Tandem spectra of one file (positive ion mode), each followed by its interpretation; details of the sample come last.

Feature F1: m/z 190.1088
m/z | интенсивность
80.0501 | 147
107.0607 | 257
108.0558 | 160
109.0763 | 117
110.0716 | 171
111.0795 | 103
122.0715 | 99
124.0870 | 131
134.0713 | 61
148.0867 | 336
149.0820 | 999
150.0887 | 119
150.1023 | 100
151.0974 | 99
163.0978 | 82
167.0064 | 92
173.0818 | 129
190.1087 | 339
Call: Composition C9H12N5+; not identified further. It comes off at 462 s.
Peaks: 80.0501: C5H6N+; 107.0607: C6H7N2+ loss of C3H5N3; 108.0558: C5H6N3+ loss of C4H6N2; 109.0763: C6H9N2+ loss of C3H3N3; 110.0716: C5H8N3+ loss of C4H4N2; 122.0715: C6H8N3+ loss of C3H4N2; 124.0870: C6H10N3+ loss of C3H2N2; 134.0713: C7H8N3+ loss of C2H4N2; 148.0867: C8H10N3+ loss of CH2N2; 149.0820: C7H9N4+ loss of C2H3N; 150.1023: C8H12N3+ loss of CN2; 151.0974: C7H11N4+ loss of C2HN; 163.0978: C8H11N4+ loss of HCN; 173.0818: C9H9N4+ loss of NH3; 190.1087: C9H12N5+ (precursor)

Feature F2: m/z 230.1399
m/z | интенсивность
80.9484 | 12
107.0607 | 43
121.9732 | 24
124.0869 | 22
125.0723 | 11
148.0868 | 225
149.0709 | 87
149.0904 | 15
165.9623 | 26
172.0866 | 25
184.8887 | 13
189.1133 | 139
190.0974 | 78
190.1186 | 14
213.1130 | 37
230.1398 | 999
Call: Composition C12H16N5+; not identified further. It comes off at 467 s.
Peaks: 107.0607: C6H7N2+; 124.0869: C6H10N3+; 148.0868: C8H10N3+ loss of C4H6N2; 172.0866: C10H10N3+ loss of C2H6N2; 189.1133: C10H13N4+ loss of C2H3N; 213.1130: C12H13N4+ loss of NH3; 230.1398: C12H16N5+ (precursor)

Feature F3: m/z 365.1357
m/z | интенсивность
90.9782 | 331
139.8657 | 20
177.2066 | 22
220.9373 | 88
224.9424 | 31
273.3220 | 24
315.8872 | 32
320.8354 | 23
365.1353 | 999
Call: Composition C20H22NaO5+; not identified further. This ion alone may not settle the call. It comes off at 483 s.
Peaks: 90.9782: C3NaO2+; 365.1353: C20H22NaO5+ (precursor)

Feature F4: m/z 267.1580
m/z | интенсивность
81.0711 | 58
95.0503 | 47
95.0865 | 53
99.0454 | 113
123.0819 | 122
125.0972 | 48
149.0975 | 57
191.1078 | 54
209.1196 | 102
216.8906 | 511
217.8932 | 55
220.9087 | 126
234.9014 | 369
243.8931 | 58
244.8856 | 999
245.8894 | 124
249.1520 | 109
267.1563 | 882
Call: Unassigned. It comes off at 485 s.

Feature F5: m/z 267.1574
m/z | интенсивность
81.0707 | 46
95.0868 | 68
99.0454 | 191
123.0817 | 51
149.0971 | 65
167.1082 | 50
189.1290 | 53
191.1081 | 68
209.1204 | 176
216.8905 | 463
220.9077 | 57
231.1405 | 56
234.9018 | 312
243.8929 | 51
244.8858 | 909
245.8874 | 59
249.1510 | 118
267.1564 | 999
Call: No annotation. It comes off at 492 s.

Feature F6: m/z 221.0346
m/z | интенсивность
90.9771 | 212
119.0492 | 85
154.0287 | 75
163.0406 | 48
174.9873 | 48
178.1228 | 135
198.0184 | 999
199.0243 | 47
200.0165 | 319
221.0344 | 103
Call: Not annotated. It comes off at 499 s.

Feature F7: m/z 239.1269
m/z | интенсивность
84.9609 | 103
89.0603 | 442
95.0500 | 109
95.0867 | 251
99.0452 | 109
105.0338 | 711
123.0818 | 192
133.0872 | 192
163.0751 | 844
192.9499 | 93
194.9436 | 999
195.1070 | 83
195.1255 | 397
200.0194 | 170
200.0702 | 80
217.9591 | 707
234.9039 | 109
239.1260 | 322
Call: No annotation. It comes off at 504 s.

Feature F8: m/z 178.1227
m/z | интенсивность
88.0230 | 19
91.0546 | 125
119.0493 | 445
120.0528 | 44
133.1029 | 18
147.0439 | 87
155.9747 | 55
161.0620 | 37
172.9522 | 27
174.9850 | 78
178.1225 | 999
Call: Composition C11H16NO+; not identified further. It comes off at 517 s.
Peaks: 91.0546: C7H7+ loss of C4H9NO; 119.0493: C8H7O+ loss of C3H9N; 178.1225: C11H16NO+ (precursor)

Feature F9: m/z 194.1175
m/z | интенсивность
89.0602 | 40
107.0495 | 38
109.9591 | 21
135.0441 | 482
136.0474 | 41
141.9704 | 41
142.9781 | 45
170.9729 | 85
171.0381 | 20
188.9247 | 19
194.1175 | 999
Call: Composition C11H16NO2+; not identified further. It comes off at 519 s.
Peaks: 107.0495: C7H7O+ loss of C4H9NO; 135.0441: C8H7O2+ loss of C3H9N; 194.1175: C11H16NO2+ (precursor)

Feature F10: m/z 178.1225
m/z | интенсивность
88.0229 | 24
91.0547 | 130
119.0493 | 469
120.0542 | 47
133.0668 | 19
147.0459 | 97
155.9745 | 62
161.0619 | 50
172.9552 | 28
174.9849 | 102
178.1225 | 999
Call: Composition C11H16NO+; not identified further. It comes off at 523 s.
Peaks: 91.0547: C7H7+ loss of C4H9NO; 119.0493: C8H7O+ loss of C3H9N; 178.1225: C11H16NO+ (precursor)

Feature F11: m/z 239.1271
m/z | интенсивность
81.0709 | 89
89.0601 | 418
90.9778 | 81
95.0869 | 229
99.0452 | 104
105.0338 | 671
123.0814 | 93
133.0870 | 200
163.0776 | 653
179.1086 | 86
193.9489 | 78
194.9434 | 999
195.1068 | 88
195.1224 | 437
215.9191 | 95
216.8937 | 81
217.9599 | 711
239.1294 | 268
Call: Unknown. It comes off at 523 s.

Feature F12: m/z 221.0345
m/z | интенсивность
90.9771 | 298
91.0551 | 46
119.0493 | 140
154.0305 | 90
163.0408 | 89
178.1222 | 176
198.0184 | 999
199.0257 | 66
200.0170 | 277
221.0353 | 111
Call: Unknown. It comes off at 524 s.

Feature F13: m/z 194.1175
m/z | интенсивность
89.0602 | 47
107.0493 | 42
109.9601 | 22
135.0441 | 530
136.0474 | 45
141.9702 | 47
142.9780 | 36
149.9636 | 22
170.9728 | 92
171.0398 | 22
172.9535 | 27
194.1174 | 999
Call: Composition C11H16NO2+; not identified further. It comes off at 525 s.
Peaks: 107.0493: C7H7O+ loss of C4H9NO; 135.0441: C8H7O2+ loss of C3H9N; 194.1174: C11H16NO2+ (precursor)

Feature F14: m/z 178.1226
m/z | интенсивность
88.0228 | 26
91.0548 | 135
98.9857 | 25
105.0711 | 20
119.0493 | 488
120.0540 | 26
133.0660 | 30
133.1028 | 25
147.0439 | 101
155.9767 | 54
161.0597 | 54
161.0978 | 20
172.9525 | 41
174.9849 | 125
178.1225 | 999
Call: Composition C11H16NO+; not identified further. It comes off at 529 s.
Peaks: 91.0548: C7H7+ loss of C4H9NO; 119.0493: C8H7O+ loss of C3H9N; 178.1225: C11H16NO+ (precursor)

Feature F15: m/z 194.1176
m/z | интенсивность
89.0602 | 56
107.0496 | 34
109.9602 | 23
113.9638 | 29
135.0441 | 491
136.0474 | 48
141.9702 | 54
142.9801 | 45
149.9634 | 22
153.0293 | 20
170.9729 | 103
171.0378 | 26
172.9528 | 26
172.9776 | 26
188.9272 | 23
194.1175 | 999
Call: Composition C11H16NO2+; not identified further. It comes off at 531 s.
Peaks: 107.0496: C7H7O+ loss of C4H9NO; 135.0441: C8H7O2+ loss of C3H9N; 194.1175: C11H16NO2+ (precursor)

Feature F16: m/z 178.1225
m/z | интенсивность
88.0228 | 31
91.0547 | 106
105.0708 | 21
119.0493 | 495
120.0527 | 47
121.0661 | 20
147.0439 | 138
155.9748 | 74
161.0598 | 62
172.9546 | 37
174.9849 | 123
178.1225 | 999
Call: Composition C11H16NO+; not identified further. It comes off at 534 s.
Peaks: 91.0547: C7H7+ loss of C4H9NO; 105.0708: C8H9+ loss of C3H7NO; 119.0493: C8H7O+ loss of C3H9N; 178.1225: C11H16NO+ (precursor)

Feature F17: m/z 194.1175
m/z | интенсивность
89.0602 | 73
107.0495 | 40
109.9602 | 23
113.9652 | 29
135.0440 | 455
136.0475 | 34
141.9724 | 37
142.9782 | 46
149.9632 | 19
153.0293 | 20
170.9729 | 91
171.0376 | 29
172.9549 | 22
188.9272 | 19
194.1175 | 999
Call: Composition C11H16NO2+; not identified further. It comes off at 536 s.
Peaks: 107.0495: C7H7O+ loss of C4H9NO; 135.0440: C8H7O2+ loss of C3H9N; 194.1175: C11H16NO2+ (precursor)

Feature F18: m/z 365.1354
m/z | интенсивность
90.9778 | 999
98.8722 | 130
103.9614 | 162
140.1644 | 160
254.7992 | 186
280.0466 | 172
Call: Unassigned. It comes off at 538 s.

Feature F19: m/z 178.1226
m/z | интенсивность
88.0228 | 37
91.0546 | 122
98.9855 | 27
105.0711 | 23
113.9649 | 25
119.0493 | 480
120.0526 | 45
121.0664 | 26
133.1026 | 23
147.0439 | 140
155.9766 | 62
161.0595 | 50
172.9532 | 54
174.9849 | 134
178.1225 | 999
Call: Composition C11H16NO+; not identified further. It comes off at 540 s.
Peaks: 91.0546: C7H7+ loss of C4H9NO; 119.0493: C8H7O+ loss of C3H9N; 178.1225: C11H16NO+ (precursor)

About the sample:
Listed for the study as a whole: Homo sapiens, environmental samples
Mass spectrometer: Orbitrap (Q-Exactive)
Study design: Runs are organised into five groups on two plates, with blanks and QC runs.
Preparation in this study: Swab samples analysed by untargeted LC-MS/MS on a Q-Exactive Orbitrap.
Material: swab
